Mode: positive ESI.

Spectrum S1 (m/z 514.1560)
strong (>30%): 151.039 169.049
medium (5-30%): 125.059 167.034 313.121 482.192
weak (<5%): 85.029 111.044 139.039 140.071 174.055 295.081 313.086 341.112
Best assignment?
Likely formula C22H24O13 ([M+NH4]+, ion C22H28NO13+). Class: Tannins. Estimated probability 0.98. Elutes at 257 s.
Structure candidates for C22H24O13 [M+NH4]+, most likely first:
- COc1cc(C(=O)Oc2cc(OC3OC(CO)C(O)C(O)C3O)cc(O)c2CC(=O)O)ccc1O, p=12%
- not listed, p=88%

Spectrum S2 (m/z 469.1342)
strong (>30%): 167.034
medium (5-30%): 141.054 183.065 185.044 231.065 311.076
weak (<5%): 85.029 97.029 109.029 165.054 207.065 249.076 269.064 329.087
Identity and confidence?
Fragment formulas: 185.044 C8H9O5+, 167.034 C8H7O4+, 141.054 C7H9O3+. Likely formula C21H24O12 ([M+H]+, ion C21H25O12+). Estimated probability 1.00. Elutes at 269 s.

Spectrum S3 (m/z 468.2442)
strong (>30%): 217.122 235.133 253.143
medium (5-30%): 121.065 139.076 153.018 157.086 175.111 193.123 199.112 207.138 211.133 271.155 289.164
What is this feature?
Likely formula C20H34O11 ([M+NH4]+, ion C20H38NO11+). Estimated probability 0.96. Elutes at 264 s.

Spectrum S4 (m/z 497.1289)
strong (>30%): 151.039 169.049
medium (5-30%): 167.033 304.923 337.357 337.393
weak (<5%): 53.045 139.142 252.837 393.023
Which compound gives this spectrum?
Peaks explained: 169.049 C8H9O4+, 167.033 C8H7O4+, 151.039 C8H7O3+. Likely formula C22H24O13 ([M+H]+, ion C22H25O13+). Class: Tannins. Estimated probability 0.94. Elutes at 259 s.

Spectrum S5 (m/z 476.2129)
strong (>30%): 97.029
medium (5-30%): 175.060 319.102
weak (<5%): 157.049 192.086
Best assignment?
Fragment formulas: 175.060 C7H11O5+, 97.029 C5H5O2+. Likely formula C21H30O11 ([M+NH4]+, ion C21H34NO11+). Estimated probability 0.99. Elutes at 289 s.

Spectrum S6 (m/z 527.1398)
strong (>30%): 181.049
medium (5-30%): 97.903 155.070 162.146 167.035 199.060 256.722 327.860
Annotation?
Assigned ions: 199.060 C9H11O5+, 181.049 C9H9O4+, 155.070 C8H11O3+. Likely formula C23H26O14 ([M+H]+, ion C23H27O14+). Class: Tannins. Estimated probability 0.98. Elutes at 257 s.

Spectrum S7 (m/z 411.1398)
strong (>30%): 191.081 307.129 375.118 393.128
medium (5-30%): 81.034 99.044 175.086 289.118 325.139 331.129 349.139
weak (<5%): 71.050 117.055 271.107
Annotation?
Main product ions: 393.128 C18H21N2O8+, 307.129 C15H19N2O5+, 191.081 C10H11N2O2+. Likely formula C18H22N2O9 ([M+H]+, ion C18H23N2O9+). Class: Diazanaphthalenes. Estimated probability 0.98. Elutes at 260 s.
Structure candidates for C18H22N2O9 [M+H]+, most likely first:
- Cc1cc2[nH]c(=O)c(=O)n(CC(O)C(O)C(O)COC(=O)CC(=O)O)c2cc1C (in silico), p=19%
- not listed, p=81%

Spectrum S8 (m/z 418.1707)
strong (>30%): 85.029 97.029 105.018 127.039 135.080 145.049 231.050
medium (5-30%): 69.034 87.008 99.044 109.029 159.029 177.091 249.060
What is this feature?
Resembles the [M+NH4]+ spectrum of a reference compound (Cc1cc(OC2OC(COC(=O)CC(=O)O)C(O)C(O)C2O)c(C(C)C)cc1O, m/z 432.1864); the precursor differs by -CH2. Formula C18H24O10, [M+NH4]+. Probably one CH2 fewer (demethylated form or lower homolog); the site is not known. The formula is firmer than the structure. Elutes at 293 s.

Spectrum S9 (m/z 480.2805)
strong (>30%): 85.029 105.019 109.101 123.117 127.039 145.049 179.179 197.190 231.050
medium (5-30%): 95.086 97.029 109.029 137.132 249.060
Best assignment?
Likely formula C22H38O10 ([M+NH4]+, ion C22H42NO10+). Estimated probability 0.98. Elutes at 302 s.

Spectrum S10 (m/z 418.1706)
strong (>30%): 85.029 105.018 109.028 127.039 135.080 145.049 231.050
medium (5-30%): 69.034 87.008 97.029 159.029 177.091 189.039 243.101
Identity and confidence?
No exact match. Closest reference: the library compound, Cc1cc(OC2OC(COC(=O)CC(=O)O)C(O)C(O)C2O)c(C(C)C)cc1O ([M+NH4]+ 432.1864), shifted by -14.0157 (-CH2). Formula C18H24O10, [M+NH4]+. Probably one CH2 fewer (demethylated form or lower homolog); the site is not known. Treat the relationship as a lead only. Elutes at 296 s.

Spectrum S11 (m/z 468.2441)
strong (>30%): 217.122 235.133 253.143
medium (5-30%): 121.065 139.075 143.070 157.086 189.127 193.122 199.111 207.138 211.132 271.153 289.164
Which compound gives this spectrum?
Fragments: 253.143 C14H21O4+, 235.133 C14H19O3+, 217.122 C14H17O2+. Likely formula C20H34O11 ([M+NH4]+, ion C20H38NO11+). Estimated probability 0.97. Elutes at 262 s.

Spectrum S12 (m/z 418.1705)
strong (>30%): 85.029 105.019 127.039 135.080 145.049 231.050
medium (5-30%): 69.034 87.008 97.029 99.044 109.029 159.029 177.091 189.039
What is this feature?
Assigned ions: 127.039 C6H7O3+, 105.019 C3H5O4+, 85.029 C4H5O2+. Level 3: related to the [M+NH4]+ ion of a known compound, Cc1cc(OC2OC(COC(=O)CC(=O)O)C(O)C(O)C2O)c(C(C)C)cc1O, with -CH2 (-14.0157 Da). Ion C18H28NO10+, neutral C18H24O10. Probably one CH2 fewer (demethylated form or lower homolog); the site is not known. Treat the relationship as a lead only. Elutes at 295 s.

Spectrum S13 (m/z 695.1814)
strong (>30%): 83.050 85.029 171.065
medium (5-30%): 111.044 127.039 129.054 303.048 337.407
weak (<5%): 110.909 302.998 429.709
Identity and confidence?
Composition C31H35O18+; not identified further. Class: Flavonoids. Estimated probability 0.99. Elutes at 299 s.

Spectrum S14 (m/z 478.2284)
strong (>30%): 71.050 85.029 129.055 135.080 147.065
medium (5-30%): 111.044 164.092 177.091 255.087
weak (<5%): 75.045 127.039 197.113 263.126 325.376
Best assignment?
Likely formula C21H32O11 ([M+NH4]+, ion C21H36NO11+). Class: Organooxygen compounds. Estimated probability 1.00. Elutes at 258 s.

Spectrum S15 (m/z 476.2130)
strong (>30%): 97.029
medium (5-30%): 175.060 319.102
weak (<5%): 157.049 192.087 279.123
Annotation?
Main product ions: 319.102 C13H19O9+, 175.060 C7H11O5+, 97.029 C5H5O2+. Likely formula C21H30O11 ([M+NH4]+, ion C21H34NO11+). Class: Organooxygen compounds. Estimated probability 0.99. Elutes at 289 s.

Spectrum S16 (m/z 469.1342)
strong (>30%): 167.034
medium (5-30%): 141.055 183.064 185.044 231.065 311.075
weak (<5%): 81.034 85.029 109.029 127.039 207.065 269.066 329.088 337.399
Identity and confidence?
Fragments: 311.075 C14H15O8+, 185.044 C8H9O5+, 167.034 C8H7O4+, 141.055 C7H9O3+. Likely formula C21H24O12 ([M+H]+, ion C21H25O12+). Estimated probability 1.00. Elutes at 270 s.

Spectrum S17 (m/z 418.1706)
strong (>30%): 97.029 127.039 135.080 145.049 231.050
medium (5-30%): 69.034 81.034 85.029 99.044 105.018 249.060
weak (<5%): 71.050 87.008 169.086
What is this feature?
Likely formula C18H24O10 ([M+NH4]+, ion C18H28NO10+). Estimated probability 0.99. Elutes at 290 s.

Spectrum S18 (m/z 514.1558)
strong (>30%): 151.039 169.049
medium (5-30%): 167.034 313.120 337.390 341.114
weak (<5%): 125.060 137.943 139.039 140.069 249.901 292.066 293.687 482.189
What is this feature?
Main product ions: 169.049 C8H9O4+, 151.039 C8H7O3+. Likely formula C22H24O13 ([M+NH4]+, ion C22H28NO13+). Class: Tannins. Estimated probability 0.97. Elutes at 259 s.
Structure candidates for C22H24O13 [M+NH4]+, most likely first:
- COc1cc(C(=O)Oc2cc(OC3OC(CO)C(O)C(O)C3O)cc(O)c2CC(=O)O)ccc1O, p=12%
- not listed, p=88%

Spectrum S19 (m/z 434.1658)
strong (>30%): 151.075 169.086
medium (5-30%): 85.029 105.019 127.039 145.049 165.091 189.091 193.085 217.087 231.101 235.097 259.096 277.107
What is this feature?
Assigned ions: 193.085 C11H13O3+, 169.086 C9H13O3+, 151.075 C9H11O2+. Likely formula C18H24O11 ([M+NH4]+, ion C18H28NO11+). Estimated probability 0.99. Elutes at 290 s.

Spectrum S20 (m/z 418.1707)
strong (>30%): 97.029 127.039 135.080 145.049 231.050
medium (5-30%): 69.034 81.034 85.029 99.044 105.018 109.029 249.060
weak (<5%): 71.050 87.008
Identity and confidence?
Main product ions: 135.080 C9H11O+, 127.039 C6H7O3+. Likely formula C18H24O10 ([M+NH4]+, ion C18H28NO10+). Estimated probability 0.99. Elutes at 291 s.

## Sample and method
Species: Crassula rupestris
Acquired on: Orbitrap Fusion
Material: flower
Setting: botanical garden, adult live plants
Study: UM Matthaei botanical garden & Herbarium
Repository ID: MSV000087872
